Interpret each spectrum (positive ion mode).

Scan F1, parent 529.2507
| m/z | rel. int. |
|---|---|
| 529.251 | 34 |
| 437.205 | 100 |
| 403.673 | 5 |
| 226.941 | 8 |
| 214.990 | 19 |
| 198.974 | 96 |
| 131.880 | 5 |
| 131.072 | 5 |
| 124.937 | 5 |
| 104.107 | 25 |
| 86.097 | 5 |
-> No annotation. RT 396 s.

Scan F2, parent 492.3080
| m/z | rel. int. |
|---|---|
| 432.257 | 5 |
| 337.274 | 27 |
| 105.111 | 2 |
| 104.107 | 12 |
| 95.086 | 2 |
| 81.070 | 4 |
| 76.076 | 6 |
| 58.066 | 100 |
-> C24H47NO7P+; most likely C24H46NO7P as [M+H]+. No structure assigned. RT 365 s.
Ranked candidates for C24H46NO7P [M+H]+: CCCCCC=CCC=CCCCCCCCC(=O)OCC(O)COP(=O)(O)OCCNC (in silico) 0.16; CCCCCC=CCC=CCCCCCCCC(=O)OC(CO)COP(=O)(O)OCCNC (in silico) 0.06; not listed 0.78
Annotated peaks: 58.066: C3H8N+; 76.076: C3H10NO+; 81.070: C6H9+; 104.107: C5H14NO+; 337.274: C21H37O3+

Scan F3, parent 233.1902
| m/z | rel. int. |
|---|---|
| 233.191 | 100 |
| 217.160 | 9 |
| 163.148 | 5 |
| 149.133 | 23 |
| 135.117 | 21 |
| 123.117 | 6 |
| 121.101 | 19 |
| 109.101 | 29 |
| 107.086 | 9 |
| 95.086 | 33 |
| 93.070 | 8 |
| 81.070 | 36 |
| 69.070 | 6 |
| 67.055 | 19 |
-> Ion formula C16H25O+; adduct and structure open. RT 416 s.
Annotated peaks: 67.055: C5H7+; 69.070: C5H9+; 81.070: C6H9+; 93.070: C7H9+; 95.086: C7H11+; 107.086: C8H11+; 109.101: C8H13+; 121.101: C9H13+; 123.117: C9H15+; 135.117: C10H15+ (C6H10O lost); 149.133: C11H17+ (C5H8O lost); 163.148: C12H19+ (C4H6O lost); 217.160: C15H21O+ (CH4 lost); 233.191: precursor

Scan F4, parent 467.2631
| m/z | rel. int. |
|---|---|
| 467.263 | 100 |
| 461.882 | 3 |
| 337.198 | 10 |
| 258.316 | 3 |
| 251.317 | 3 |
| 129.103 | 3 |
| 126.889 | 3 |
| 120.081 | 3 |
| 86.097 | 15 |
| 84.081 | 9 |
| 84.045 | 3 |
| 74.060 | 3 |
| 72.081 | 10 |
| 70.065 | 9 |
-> C24H36N4NaO4+; most likely C24H36N4O4 as [M+Na]+. No structure assigned. Another ion of the same compound would help confirm this. RT 249 s.
Annotated peaks: 70.065: C4H8N+; 72.081: C4H10N+; 74.060: C3H8NO+; 84.045: C4H6NO+; 84.081: C5H10N+; 86.097: C5H12N+; 120.081: C8H10N+; 129.103: C6H13N2O+; 467.263: precursor

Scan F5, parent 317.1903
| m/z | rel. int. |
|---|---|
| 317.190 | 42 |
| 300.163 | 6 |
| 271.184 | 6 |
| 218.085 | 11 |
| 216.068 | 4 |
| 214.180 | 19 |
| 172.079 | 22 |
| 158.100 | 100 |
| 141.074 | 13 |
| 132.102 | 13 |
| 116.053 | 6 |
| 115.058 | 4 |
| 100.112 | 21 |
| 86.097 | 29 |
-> C15H29N2O3S+; most likely C15H28N2O3S as [M+H]+. No structure assigned. RT 297 s.
Annotated peaks: 86.097: C5H12N+; 100.112: C6H14N+; 115.058: C6H11S+; 116.053: C5H10NS+; 132.102: C6H14NO2+; 141.074: C8H13S+; 158.100: C8H16NS+; 172.079: C8H14NOS+; 214.180: C12H24NO2+; 218.085: C9H16NO3S+ (C6H13N lost); 271.184: C14H27N2OS+ (CH2O2 lost); 300.163: C15H26NO3S+ (NH3 lost); 317.190: precursor

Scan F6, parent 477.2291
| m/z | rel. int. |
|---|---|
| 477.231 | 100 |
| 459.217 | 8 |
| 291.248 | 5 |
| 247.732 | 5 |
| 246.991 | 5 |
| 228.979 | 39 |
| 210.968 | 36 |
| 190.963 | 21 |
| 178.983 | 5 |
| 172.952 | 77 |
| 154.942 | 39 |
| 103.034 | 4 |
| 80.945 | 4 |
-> Unassigned. RT 409 s.

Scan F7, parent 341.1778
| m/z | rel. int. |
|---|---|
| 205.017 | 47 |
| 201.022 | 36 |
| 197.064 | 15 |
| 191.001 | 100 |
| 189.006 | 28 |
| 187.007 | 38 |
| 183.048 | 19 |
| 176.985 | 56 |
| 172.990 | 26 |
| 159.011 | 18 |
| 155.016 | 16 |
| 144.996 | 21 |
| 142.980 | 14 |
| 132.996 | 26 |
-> No annotation. RT 502 s.

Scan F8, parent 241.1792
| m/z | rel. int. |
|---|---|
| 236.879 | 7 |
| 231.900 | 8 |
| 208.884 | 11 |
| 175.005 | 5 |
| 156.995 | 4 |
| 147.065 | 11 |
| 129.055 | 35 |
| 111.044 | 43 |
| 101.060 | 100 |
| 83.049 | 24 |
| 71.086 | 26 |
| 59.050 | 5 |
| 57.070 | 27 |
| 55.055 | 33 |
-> Ion formula C14H25O3+; adduct and structure open. RT 541 s.
Annotated peaks: 55.055: C4H7+; 57.070: C4H9+; 59.050: C3H7O+; 71.086: C5H11+; 83.049: C5H7O+; 101.060: C5H9O2+; 111.044: C6H7O2+; 129.055: C6H9O3+

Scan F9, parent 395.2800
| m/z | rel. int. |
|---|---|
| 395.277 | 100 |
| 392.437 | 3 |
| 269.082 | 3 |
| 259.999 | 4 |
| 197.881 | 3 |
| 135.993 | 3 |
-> Unassigned. RT 365 s.

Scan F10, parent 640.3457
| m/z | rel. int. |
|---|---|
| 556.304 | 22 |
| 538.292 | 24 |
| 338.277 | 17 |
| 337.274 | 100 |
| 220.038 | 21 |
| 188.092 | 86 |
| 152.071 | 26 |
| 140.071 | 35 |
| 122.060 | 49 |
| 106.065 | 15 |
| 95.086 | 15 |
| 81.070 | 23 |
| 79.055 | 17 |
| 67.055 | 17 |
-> C29H55NO12P+; most likely C29H54NO12P as [M+H]+. No structure assigned. RT 350 s.
Ranked candidates for C29H54NO12P [M+H]+: CCCCCC=CCC=CCCCCCCCC(=O)OCC(O)COP(=O)(O)OCCNCC1(O)OCC(O)C(O)C1O 0.39; CCCCCC=CCC=CCCCCCCCC(=O)OC(CO)COP(=O)(O)OCCNCC1(O)OCC(O)C(O)C1O 0.27; Hexosyl LPE 18:2, CCCCCC=CCC=CCCCCCCCC(=O)OC(CO)COP(=O)(O)OCCNC1OC(CO)C(O)C(O)C1O 0.06; not listed 0.28
Annotated peaks: 67.055: C5H7+; 79.055: C6H7+; 81.070: C6H9+; 95.086: C7H11+; 106.065: C7H8N+; 122.060: C7H8NO+; 140.071: C7H10NO2+; 152.071: C8H10NO2+; 188.092: C8H14NO4+; 220.038: C7H11NO5P+; 337.274: C21H37O3+; 538.292: C28H45NO7P+; 556.304: C28H47NO8P+ (CH8O4 lost)

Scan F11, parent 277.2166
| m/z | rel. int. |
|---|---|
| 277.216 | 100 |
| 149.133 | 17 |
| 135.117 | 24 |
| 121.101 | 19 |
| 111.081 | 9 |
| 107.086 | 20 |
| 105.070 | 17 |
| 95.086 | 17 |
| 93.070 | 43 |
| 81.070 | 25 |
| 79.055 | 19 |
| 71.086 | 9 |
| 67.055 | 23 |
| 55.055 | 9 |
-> Lipid FA 18:3;O (C18H30O3, [M+H-H2O]+), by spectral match. RT 262 s.
Annotated peaks: 55.055: C4H7+; 67.055: C5H7+; 71.086: C5H11+; 79.055: C6H7+; 81.070: C6H9+; 93.070: C7H9+; 95.086: C7H11+; 105.070: C8H9+; 107.086: C8H11+; 111.081: C7H11O+; 121.101: C9H13+; 135.117: C10H15+; 149.133: C11H17+; 277.216: precursor

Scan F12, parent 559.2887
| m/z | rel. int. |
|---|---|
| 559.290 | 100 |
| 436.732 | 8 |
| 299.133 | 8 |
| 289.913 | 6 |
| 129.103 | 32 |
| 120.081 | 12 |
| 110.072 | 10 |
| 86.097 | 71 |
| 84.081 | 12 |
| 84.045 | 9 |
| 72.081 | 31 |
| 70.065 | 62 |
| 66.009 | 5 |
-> C30H40N4NaO5+; most likely C30H40N4O5 as [M+Na]+. No structure assigned. Another ion of the same compound would help confirm this. RT 248 s.
Annotated peaks: 70.065: C4H8N+; 72.081: C4H10N+; 84.045: C4H6NO+; 84.081: C5H10N+; 86.097: C5H12N+; 110.072: C5H8N3+; 120.081: C8H10N+; 129.103: C6H13N2O+; 299.133: C10H20N4NaO5+; 559.290: precursor

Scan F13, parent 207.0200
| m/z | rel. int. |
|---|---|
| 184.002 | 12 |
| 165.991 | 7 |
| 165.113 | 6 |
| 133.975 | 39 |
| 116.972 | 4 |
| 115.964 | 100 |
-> Unknown. RT 444 s.

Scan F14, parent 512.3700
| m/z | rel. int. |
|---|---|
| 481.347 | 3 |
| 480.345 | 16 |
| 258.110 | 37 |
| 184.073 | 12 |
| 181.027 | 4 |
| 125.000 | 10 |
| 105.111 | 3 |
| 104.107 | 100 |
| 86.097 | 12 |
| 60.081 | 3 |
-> C25H55NO7P+; most likely C25H54NO7P as [M+H]+. No structure assigned. Class: Glycerophospholipids. RT 381 s.
Ranked candidates for C25H54NO7P [M+H]+: 1-O-(2-methoxyhexadecyl)-glycerol-3-phosphocholine, CCCCCCCCCCCCCCC(COCC(O)COP(=O)([O-])OCC[N+](C)(C)C)OC 0.23; CCCCCCCCCCCCCCCC(OC)OCC(O)COP(=O)([O-])OCC[N+](C)(C)C (in silico) 0.13; not listed 0.64
Annotated peaks: 86.097: C5H12N+; 104.107: C5H14NO+; 125.000: C2H6O4P+; 181.027: C5H10O5P+; 184.073: C5H15NO4P+; 258.110: C8H21NO6P+; 480.345: C24H51NO6P+ (CH4O lost)

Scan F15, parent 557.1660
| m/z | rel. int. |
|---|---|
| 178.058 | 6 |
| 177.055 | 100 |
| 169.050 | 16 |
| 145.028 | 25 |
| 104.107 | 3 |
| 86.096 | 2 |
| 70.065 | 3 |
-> Ion formula C28H29O12+; adduct and structure open. RT 287 s.
Annotated peaks: 145.028: C9H5O2+; 169.050: C8H9O4+; 177.055: C10H9O3+

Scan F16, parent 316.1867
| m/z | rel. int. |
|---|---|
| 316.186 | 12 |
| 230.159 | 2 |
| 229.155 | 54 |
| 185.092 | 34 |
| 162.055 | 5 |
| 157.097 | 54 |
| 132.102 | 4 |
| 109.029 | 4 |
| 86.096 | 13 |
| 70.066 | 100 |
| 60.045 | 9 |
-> Ion formula C14H26N3O5+; adduct and structure open. RT 242 s.
Annotated peaks: 60.045: C2H6NO+; 70.066: C4H8N+; 86.096: C5H12N+; 132.102: C6H14NO2+; 157.097: C7H13N2O2+; 162.055: C9H8NO2+; 185.092: C8H13N2O3+; 229.155: C11H21N2O3+ (C3H5NO2 lost); 316.186: precursor

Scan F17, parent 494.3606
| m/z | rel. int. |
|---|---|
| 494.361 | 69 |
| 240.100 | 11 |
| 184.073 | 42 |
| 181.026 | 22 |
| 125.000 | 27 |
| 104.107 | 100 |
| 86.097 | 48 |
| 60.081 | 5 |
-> Lipid LPC O-17:1 (C25H52NO6P, [M+H]+); chains and positions are not fixed. RT 405 s.
Annotated peaks: 60.081: C3H10N+; 86.097: C5H12N+; 104.107: C5H14NO+; 125.000: C2H6O4P+; 181.026: C5H10O5P+; 184.073: C5H15NO4P+; 240.100: C8H19NO5P+; 494.361: precursor

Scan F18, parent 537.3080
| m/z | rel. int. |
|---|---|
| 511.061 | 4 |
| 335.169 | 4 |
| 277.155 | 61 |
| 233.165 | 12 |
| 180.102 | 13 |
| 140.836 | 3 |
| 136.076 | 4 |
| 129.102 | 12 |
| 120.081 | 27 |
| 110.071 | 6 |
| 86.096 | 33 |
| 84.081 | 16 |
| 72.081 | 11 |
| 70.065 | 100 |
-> C30H41N4O5+; most likely C30H40N4O5 as [M+H]+. No structure assigned. RT 248 s.
Annotated peaks: 70.065: C4H8N+; 72.081: C4H10N+; 84.081: C5H10N+; 86.096: C5H12N+; 110.071: C5H8N3+; 120.081: C8H10N+; 129.102: C6H13N2O+; 180.102: C10H14NO2+; 233.165: C14H21N2O+; 277.155: C15H21N2O3+

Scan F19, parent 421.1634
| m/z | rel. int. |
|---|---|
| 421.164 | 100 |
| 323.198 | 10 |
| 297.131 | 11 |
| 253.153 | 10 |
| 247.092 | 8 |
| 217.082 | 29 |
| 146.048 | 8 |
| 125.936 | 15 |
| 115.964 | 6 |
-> No confident match or formula. RT 274 s.

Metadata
Source: Mus musculus
Instrument: Q Exactive
Study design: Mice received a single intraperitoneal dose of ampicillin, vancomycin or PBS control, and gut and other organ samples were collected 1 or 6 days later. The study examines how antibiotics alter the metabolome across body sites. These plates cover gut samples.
Extract: methanol-water (1:1)
Method: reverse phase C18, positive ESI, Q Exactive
Material: stomach
Title: ABX 3D Mouse Plates 1-16
Tags: 3DMouse
